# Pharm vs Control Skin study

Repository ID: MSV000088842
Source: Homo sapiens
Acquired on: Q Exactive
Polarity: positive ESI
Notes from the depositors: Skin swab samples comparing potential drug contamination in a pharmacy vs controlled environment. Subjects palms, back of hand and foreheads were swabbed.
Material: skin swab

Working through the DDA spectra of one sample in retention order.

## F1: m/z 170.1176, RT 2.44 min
peaks = [(55.0184, 0.06, "C3H3O+"), (55.0548, 0.41, "C4H7+"), (57.0704, 0.10), (67.0547, 0.25, "C5H7+"), (69.0339, 0.12, "C4H5O+"), (69.0704, 0.07, "C5H9+"), (79.0545, 0.39, "C6H7+"), (81.0701, 0.14, "C6H9+"), (83.0858, 0.64, "C6H11+"), (86.0602, 0.15, "C4H8NO+"), (93.0700, 0.19, "C7H9+"), (97.1013, 1.00, "C7H13+"), (100.1121, 0.13, "C6H14N+"), (107.0856, 0.96, "C8H11+"), (109.1014, 0.10), (124.1122, 0.45, "C8H14N+"), (125.0962, 0.90, "C8H13O+"), (135.0806, 0.40, "C9H11O+"), (142.1228, 0.27), (152.1069, 0.12), (153.0912, 0.17), (170.1178, 0.62, "precursor")]
Assignment: Level 3: related to the [M+H-H2O]+ ion of Azelaic acid, O=C(O)CCCCCCCC(=O)O, with +HN -O (-0.9840 Da). 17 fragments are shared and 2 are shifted. That gives C9H16NO2+. The formula is firmer than the structure.

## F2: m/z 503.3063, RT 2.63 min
peaks = [(87.0440, 0.13, "C4H7O2+"), (89.0598, 1.00, "C4H9O2+"), (131.0702, 0.05, "C6H11O3+"), (133.0860, 0.58, "C6H13O3+"), (177.1127, 0.07, "C8H17O4+"), (233.1115, 0.04), (301.8711, 0.04)]
Assignment: Level 2: undecaethylene glycol | C22H46O12 | [M+H]+ | O(CCOCCOCCO)CCOCCOCCOCCOCCOCCOCCOCCO

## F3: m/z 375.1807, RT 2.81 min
peaks = [(81.0336, 0.04, "C5H5O+"), (85.9398, 0.04), (95.0854, 0.05, "C7H11+"), (99.0440, 0.08, "C5H7O2+"), (109.1012, 0.10, "C8H13+"), (119.0852, 0.07, "C9H11+"), (131.0491, 0.06, "C9H7O+"), (135.1171, 0.15, "C10H15+"), (137.0597, 0.53, "C8H9O2+"), (151.0391, 0.09, "C8H7O3+"), (151.0754, 0.09, "C9H11O2+"), (151.1120, 0.05, "C10H15O+"), (161.0603, 0.08, "C10H9O2+"), (163.0758, 0.22, "C10H11O2+"), (167.0705, 0.30, "C9H11O3+"), (175.1485, 0.08, "C13H19+"), (177.0912, 1.00, "C11H13O2+"), (191.0706, 0.09, "C11H11O3+"), (193.0859, 0.51, "C11H13O3+"), (193.1606, 0.04), (195.1027, 0.05, "C11H15O3+"), (221.1180, 0.11, "C13H17O3+")]
Assignment: Composition C21H27O6+; not identified further. Confidence 1.00.

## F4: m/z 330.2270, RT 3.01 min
peaks = [(86.0964, 0.26), (95.0860, 0.14, "C7H11+"), (99.0441, 0.20, "C5H7O2+"), (107.0860, 0.16, "C8H11+"), (109.0654, 0.12, "C7H9O+"), (123.0809, 0.11, "C8H11O+"), (125.0960, 0.38, "C8H13O+"), (127.0754, 0.11, "C7H11O2+"), (146.1179, 0.11), (149.0967, 0.14, "C10H13O+"), (151.0760, 0.14, "C9H11O2+"), (155.1072, 0.22, "C9H15O2+"), (157.1335, 0.18), (159.1180, 0.11), (167.1068, 0.25, "C10H15O2+"), (209.1173, 0.43), (231.1386, 0.12, "C15H19O2+"), (249.1487, 0.40, "C15H21O3+"), (267.1594, 1.00, "C15H23O4+"), (277.1812, 0.11), (295.1919, 0.17), (330.2288, 0.19, "precursor")]
Assignment: Composition C17H32NO5+; not identified further. Confidence 0.94.

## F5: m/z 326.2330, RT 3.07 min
peaks = [(59.0497, 0.60, "C3H7O+"), (67.0546, 0.24, "C5H7+"), (76.0396, 1.00, "C2H6NO2+"), (81.0701, 0.49, "C6H9+"), (83.0858, 0.12, "C6H11+"), (93.0702, 0.14, "C7H9+"), (95.0856, 0.64, "C7H11+"), (107.0857, 0.13, "C8H11+"), (109.1013, 0.51, "C8H13+"), (117.0911, 0.11, "C6H13O2+"), (121.1014, 0.19, "C9H13+"), (123.1171, 0.14, "C9H15+"), (133.1015, 0.12, "C10H13+"), (135.1170, 0.17, "C10H15+"), (145.1012, 0.10, "C11H13+"), (149.1328, 0.13, "C11H17+"), (215.1793, 0.18, "C16H23+"), (233.1905, 0.28, "C16H25O+"), (251.2008, 0.63, "C16H27O2+"), (280.2273, 0.21, "C17H30NO2+"), (308.2226, 0.14, "C18H30NO3+"), (326.2368, 0.19, "precursor")]
Assignment: Composition C18H32NO4+; not identified further. Confidence 1.00.

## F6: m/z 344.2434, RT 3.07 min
peaks = [(67.0547, 0.29, "C5H7+"), (76.0396, 1.00, "C2H6NO2+"), (81.0702, 0.39, "C6H9+"), (93.0701, 0.18, "C7H9+"), (95.0857, 0.59, "C7H11+"), (99.0442, 0.22, "C5H7O2+"), (107.0857, 0.21, "C8H11+"), (109.1013, 0.49, "C8H13+"), (121.1013, 0.21, "C9H13+"), (123.1170, 0.20, "C9H15+"), (127.0755, 0.46, "C7H11O2+"), (135.1171, 0.15, "C10H15+"), (149.1330, 0.15, "C11H17+"), (159.1171, 0.18, "C12H15+"), (181.0498, 0.61, "C9H9O4+"), (182.0529, 0.76), (215.1797, 0.25, "C16H23+"), (233.1906, 0.35, "C16H25O+"), (251.2011, 0.52, "C16H27O2+"), (280.2271, 0.15, "C17H30NO2+"), (308.2224, 0.22, "C18H30NO3+"), (326.2331, 0.36, "C18H32NO4+")]
Assignment: C18H34NO5+; most likely C18H33NO5 as [M+H]+. No structure assigned. Confidence 0.93.
Possible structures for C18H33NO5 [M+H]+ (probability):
O=C(O)CNC(=O)CCCCCCCCC(=O)CCCCCCO (in silico) (9%)
16-(carboxymethylamino)-16-oxohexadecanoic acid, O=C(O)CCCCCCCCCCCCCCC(=O)NCC(=O)O (in silico) (3%)
other (88%)

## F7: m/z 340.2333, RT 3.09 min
peaks = [(87.0442, 0.13, "C4H7O2+"), (89.0599, 1.00, "C4H9O2+"), (131.0705, 0.04, "C6H11O3+"), (133.0861, 0.40, "C6H13O3+"), (177.1124, 0.14, "C8H17O4+")]
Assignment: C15H34NO7+; most likely C15H30O7 as [M+NH4]+. No structure assigned. Confidence 0.93.
Possible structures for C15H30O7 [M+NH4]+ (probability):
C=C(C)OCCOCCOCCOCCOCCOCCO (17%)
CC=COCCOCCOCCOCCOCCOCCO (9%)
CC1(C)OCCOCCOCCOCCOCCOCCO1 (in silico) (5%)
other (69%)

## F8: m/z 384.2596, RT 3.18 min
peaks = [(87.0443, 0.17, "C4H7O2+"), (89.0598, 1.00, "C4H9O2+"), (131.0704, 0.06, "C6H11O3+"), (133.0860, 0.61, "C6H13O3+"), (177.1123, 0.09, "C8H17O4+"), (184.0734, 0.08)]
Assignment: C17H38NO8+; most likely C17H34O8 as [M+NH4]+. No structure assigned. Class: Organooxygen compounds. Confidence 0.91.
Possible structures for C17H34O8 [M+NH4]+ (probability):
C=C(C)OCCOCCOCCOCCOCCOCCOCCO (20%)
CC1(C)OCCOCCOCCOCCOCCOCCOCCO1 (in silico) (15%)
other (65%)

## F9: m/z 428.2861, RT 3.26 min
peaks = [(87.0443, 0.21, "C4H7O2+"), (89.0599, 1.00, "C4H9O2+"), (131.0703, 0.05, "C6H11O3+"), (133.0861, 0.43, "C6H13O3+"), (177.1124, 0.09, "C8H17O4+")]
Assignment: C19H42NO9+; most likely C19H38O9 as [M+NH4]+. No structure assigned. Confidence 0.94.
Possible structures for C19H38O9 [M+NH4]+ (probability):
C=CCOCCOCCOCCOCCOCCOCCOCCOCCO (33%)
CC(C)(C)OC(=O)CCOCCOCCOCCOCCOCCOCCO (14%)
C=C(C)OCCOCCOCCOCCOCCOCCOCCOCCO (8%)
OCCOCCOCCOCCOCCOCCOCCOC1CCCCO1 (4%)
COC(=O)CCOCCOCCOCCOCCOCCOCCOC(C)C (3%)
other (38%)

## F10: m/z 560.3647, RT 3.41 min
peaks = [(87.0443, 0.35, "C4H7O2+"), (89.0599, 1.00, "C4H9O2+"), (131.0707, 0.06, "C6H11O3+"), (133.0861, 0.42, "C6H13O3+"), (177.1127, 0.06, "C8H17O4+")]
Assignment: C25H54NO12+; most likely C25H50O12 as [M+NH4]+. No structure assigned. Confidence 0.96.
Possible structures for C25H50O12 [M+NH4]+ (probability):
C=CCOCCOCCOCCOCCOCCOCCOCCOCCOCCOCCOCCO (44%)
CC(C)(C)OC(=O)CCOCCOCCOCCOCCOCCOCCOCCOCCOCCO (5%)
C=C(C)OCCOCCOCCOCCOCCOCCOCCOCCOCCOCCOCCO (in silico) (3%)
other (48%)

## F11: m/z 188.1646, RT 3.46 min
peaks = [(57.0704, 0.29, "C4H9+"), (62.0605, 1.00, "C2H8NO+"), (127.1119, 0.10, "C8H15O+"), (170.1540, 0.07, "C10H20NO+"), (171.1381, 0.16, "C10H19O2+"), (188.1646, 0.05, "precursor")]
Assignment: Composition C10H22NO2+; not identified further. Confidence 1.00.

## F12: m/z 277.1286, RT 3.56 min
peaks = [(105.0182, 0.07, "C3H5O4+"), (129.0182, 0.11, "C5H5O4+"), (133.0497, 0.14, "C5H9O4+"), (157.0497, 1.00, "C7H9O4+")]
Assignment: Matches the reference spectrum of Triethyl citrate. Formula C12H20O7, ion [M+H]+, structure O(CC)C(=O)CC(O)(CC(=O)OCC)C(=O)OCC.

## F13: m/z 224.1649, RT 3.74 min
peaks = [(71.0495, 0.11, "C4H7O+"), (83.0495, 0.04, "C5H7O+"), (85.0653, 0.06, "C5H9O+"), (93.0701, 0.04, "C7H9+"), (97.1013, 0.11, "C7H13+"), (107.0856, 0.27, "C8H11+"), (108.0813, 0.06, "C7H10N+"), (117.0702, 0.04, "C9H9+"), (122.0968, 0.05, "C8H12N+"), (125.0963, 0.46, "C8H13O+"), (134.0966, 1.00, "C9H12N+"), (143.1068, 0.87, "C8H15O2+"), (146.0963, 0.12, "C10H12N+"), (178.1229, 0.06, "C11H16NO+"), (188.1433, 0.16, "C13H18N+"), (206.1544, 0.33, "C13H20NO+"), (224.1659, 0.05, "precursor")]
Assignment: Composition C13H22NO2+; not identified further. Confidence 1.00.

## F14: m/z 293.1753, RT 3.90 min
peaks = [(71.0495, 0.42, "C4H7O+"), (81.0704, 0.27, "C6H9+"), (93.0700, 0.29, "C7H9+"), (95.0857, 0.44, "C7H11+"), (99.0442, 1.00, "C5H7O2+"), (105.0705, 0.25, "C8H9+"), (107.0860, 0.26, "C8H11+"), (109.1014, 0.32, "C8H13+"), (119.0857, 0.30, "C9H11+"), (121.1015, 0.27, "C9H13+"), (123.0810, 0.28, "C8H11O+"), (125.0601, 0.46, "C7H9O2+"), (133.1017, 0.37, "C10H13+"), (137.0967, 0.23, "C9H13O+"), (147.1176, 0.27, "C11H15+"), (149.0963, 0.34, "C10H13O+"), (151.1125, 0.23, "C10H15O+"), (153.0917, 0.26, "C9H13O2+"), (165.0920, 0.29, "C10H13O2+"), (183.1023, 0.28, "C10H15O3+"), (275.2018, 0.36), (293.1757, 0.76, "precursor")]
Assignment: Composition C17H25O4+; not identified further. Confidence 0.99.

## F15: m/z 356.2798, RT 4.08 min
peaks = [(58.0657, 1.00, "C3H8N+"), (81.0703, 0.08, "C6H9+"), (84.0812, 0.05, "C5H10N+"), (123.1170, 0.30, "C9H15+"), (140.1432, 0.11, "C9H18N+"), (153.0918, 0.05, "C9H13O2+"), (162.8312, 0.05), (169.0868, 0.04, "C9H13O3+"), (265.7310, 0.05), (321.1702, 0.07), (356.2795, 0.92, "precursor")]
Assignment: Composition C20H38NO4+; not identified further. Class: Fatty Acyls. Confidence 1.00.

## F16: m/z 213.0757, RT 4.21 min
peaks = [(57.0704, 0.25, "C4H9+"), (68.9975, 0.08, "C3HO2+"), (97.0650, 0.05, "C6H9O+"), (111.0078, 0.25, "C5H3O3+"), (139.0027, 1.00), (157.0134, 0.54, "C6H5O5+")]
Assignment: C10H13O5+; most likely C10H12O5 as [M+H]+. No structure assigned. Confidence 0.76.
Possible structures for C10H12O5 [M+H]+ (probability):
butyl 2-(2,5-dioxofuran-3-yl)acetate, CCCCOC(=O)CC1=CC(=O)OC1=O (8%)
5-butoxycarbonylfuran-2-carboxylic acid, CCCCOC(=O)c1ccc(C(=O)O)o1 (4%)
CC(C)COC(=O)C=C1C=C(O)C(=O)O1 (4%)
other (84%)

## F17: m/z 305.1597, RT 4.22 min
peaks = [(57.0704, 0.05, "C4H9+"), (111.0077, 0.05, "C5H3O3+"), (129.0183, 1.00, "C5H5O4+"), (139.0027, 0.27), (147.0288, 0.05, "C5H7O5+"), (157.0134, 0.33, "C6H5O5+"), (185.0810, 0.34, "C9H13O4+")]
Assignment: C14H25O7+; most likely C14H24O7 as [M+H]+. No structure assigned. Confidence 0.98.
Possible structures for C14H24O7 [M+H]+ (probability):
CCCCOC(=O)CC(O)(CC(=O)OCC)C(=O)OCC (6%)
5-butoxy-3-butoxycarbonyl-3-hydroxy-5-oxopentanoic acid, CCCCOC(=O)CC(O)(CC(=O)O)C(=O)OCCCC (5%)
1,3-Dibutyl citrate, CCCCOC(=O)CC(O)(CC(=O)OCCCC)C(=O)O (5%)
other (84%)

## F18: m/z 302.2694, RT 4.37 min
peaks = [(60.0449, 1.00, "C2H6NO+"), (67.0547, 0.15, "C5H7+"), (71.0858, 0.05, "C5H11+"), (72.9602, 0.05), (88.0563, 0.05), (95.0856, 0.08, "C7H11+"), (109.0441, 0.05), (119.0844, 0.05), (138.0263, 0.05), (187.1522, 0.05), (236.2354, 0.06), (266.2478, 0.25, "C17H32NO+"), (266.3324, 0.06)]
Assignment: C17H36NO3+; most likely C17H35NO3 as [M+H]+. No structure assigned. Confidence 0.95.
Possible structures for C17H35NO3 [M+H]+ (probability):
2-dodecyl-5-(hydroxymethyl)pyrrolidine-3,4-diol, CCCCCCCCCCCCC1NC(CO)C(O)C1O (8%)
CCC(O)CCCCCCCCC1CCC(O)C(CO)N1 (in silico) (7%)
2-(hydroxymethyl)-6-undecylpiperidine-3,4-diol, CCCCCCCCCCCC1CC(O)C(O)C(CO)N1 (4%)
other (81%)

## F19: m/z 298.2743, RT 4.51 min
peaks = [(57.0704, 0.04), (60.0449, 1.00, "C2H6NO+"), (67.0547, 0.16, "C5H7+"), (81.0701, 0.07, "C6H9+"), (95.0856, 0.05, "C7H11+"), (250.2537, 0.06), (260.2384, 0.04), (278.2487, 0.06), (280.2637, 0.47, "C18H34NO+"), (298.2745, 0.08, "precursor")]
Assignment: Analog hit: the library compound | CCCCCCCCCCCCCCCC(=O)NCC(C)O | [M+H]+ | delta -16.0313 | -CH4. 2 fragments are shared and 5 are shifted. Ion C18H36NO2+, neutral C18H35NO2. The scaffold is a hypothesis.

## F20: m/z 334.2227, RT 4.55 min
peaks = [(55.0549, 0.07, "C4H7+"), (58.0619, 0.04), (59.8873, 0.04), (83.0858, 0.06, "C6H11+"), (92.1230, 0.06), (97.1013, 0.19, "C7H13+"), (125.0962, 0.37, "C8H13O+"), (171.1016, 0.34, "C9H15O3+"), (189.1123, 1.00, "C9H17O4+"), (189.8571, 0.07)]
Assignment: Composition C16H32NO6+; not identified further. This ion alone may not settle the call. Confidence 0.94.

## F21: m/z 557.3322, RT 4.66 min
peaks = [(55.0548, 0.14, "C4H7+"), (67.0546, 0.15, "C5H7+"), (69.0340, 0.08, "C4H5O+"), (79.0548, 0.07, "C6H7+"), (81.0702, 0.16, "C6H9+"), (83.0858, 0.25, "C6H11+"), (93.0702, 0.07, "C7H9+"), (95.0855, 0.06, "C7H11+"), (97.1014, 0.83, "C7H13+"), (107.0856, 0.20, "C8H11+"), (125.0962, 1.00, "C8H13O+"), (135.0809, 0.10, "C9H11O+"), (143.1066, 0.07, "C8H15O2+"), (153.0914, 0.26, "C9H13O2+"), (171.1015, 0.26, "C9H15O3+"), (189.1124, 0.70, "C9H17O4+"), (227.1279, 0.61, "C12H19O4+"), (261.7845, 0.06), (369.2282, 0.28, "C20H33O6+"), (406.3360, 0.05), (433.9673, 0.05), (539.3236, 0.06, "C29H47O9+")]
Assignment: Composition C29H49O10+; not identified further. Confidence 0.91.

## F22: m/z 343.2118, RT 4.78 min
peaks = [(67.0546, 0.39, "C5H7+"), (71.0859, 0.70, "C5H11+"), (81.0701, 0.24, "C6H9+"), (93.0699, 0.27, "C7H9+"), (95.0856, 0.99, "C7H11+"), (97.1013, 0.41, "C7H13+"), (99.0807, 0.61, "C6H11O+"), (107.0857, 0.29, "C8H11+"), (109.1014, 1.00, "C8H13+"), (119.0855, 0.16, "C9H11+"), (121.1013, 0.34, "C9H13+"), (125.0962, 0.55, "C8H13O+"), (135.1170, 0.28, "C10H15+"), (137.0964, 0.44, "C9H13O+"), (155.1068, 0.59, "C9H15O2+"), (163.0752, 0.19, "C10H11O2+"), (163.1126, 0.32, "C11H15O+"), (171.1019, 0.31, "C9H15O3+"), (189.1123, 0.80, "C9H17O4+"), (227.1277, 0.42, "C12H19O4+"), (240.2319, 0.47), (325.2027, 0.22)]
Assignment: Composition C18H31O6+; not identified further. Confidence 0.96.

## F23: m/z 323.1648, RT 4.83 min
peaks = [(71.0860, 0.08, "C5H11+"), (81.0702, 0.10, "C6H9+"), (93.0700, 0.10, "C7H9+"), (105.0700, 0.16, "C8H9+"), (107.0493, 0.50, "C7H7O+"), (109.1011, 0.08, "C8H13+"), (133.0650, 0.65, "C9H9O+"), (135.1169, 0.08, "C10H15+"), (136.0523, 0.08), (147.0808, 0.18, "C10H11O+"), (151.0756, 0.61, "C9H11O2+"), (157.1012, 0.10, "C12H13+"), (161.0597, 0.25, "C10H9O2+"), (175.0759, 0.10, "C11H11O2+"), (176.0835, 1.00, "C11H12O2+•"), (177.0915, 0.42, "C11H13O2+"), (185.0963, 0.30, "C13H13O+"), (189.0917, 0.09, "C12H13O2+"), (243.1014, 0.07, "C15H15O3+"), (259.1691, 0.22), (281.1185, 0.08, "C18H17O3+"), (323.1642, 0.89, "precursor")]
Assignment: Formula only (level 4): ion C21H23O3+; adduct uncertain.

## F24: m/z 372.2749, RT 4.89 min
peaks = [(55.0550, 0.06, "C4H7+"), (62.0285, 0.05), (89.9112, 0.05), (91.0544, 0.15, "C7H7+"), (93.0700, 1.00, "C7H9+"), (107.0857, 0.07, "C8H11+"), (111.0807, 0.23, "C7H11O+"), (125.0962, 0.07, "C8H13O+"), (143.1071, 0.07, "C8H15O2+"), (234.9395, 0.05), (268.2621, 0.11), (269.2675, 0.23)]
Assignment: C20H38NO5+; most likely C20H34O5 as [M+NH4]+. No structure assigned. Confidence 0.92.

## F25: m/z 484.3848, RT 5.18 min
peaks = [(51.8934, 0.06), (57.0704, 0.59, "C4H9+"), (59.0497, 0.46, "C3H7O+"), (71.0859, 1.00, "C5H11+"), (89.0598, 0.43, "C4H9O2+"), (111.8684, 0.06), (117.0912, 0.09, "C6H13O2+"), (133.0858, 0.30, "C6H13O3+"), (239.1494, 0.17, "C10H23O6+"), (392.3966, 0.06), (400.9823, 0.08), (421.9500, 0.07)]
Assignment: C24H54NO8+; most likely C24H50O8 as [M+NH4]+. No structure assigned. Class: Organooxygen compounds. Confidence 0.96.
Possible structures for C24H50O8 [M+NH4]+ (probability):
CCCCCCCCOCC(C)OCC(C)OCCOCCOCCOCCOCCO (in silico) (13%)
CCCCC(CC)COCC(C)OCC(C)OCCOCCOCCOCCOCCO (in silico) (3%)
other (84%)
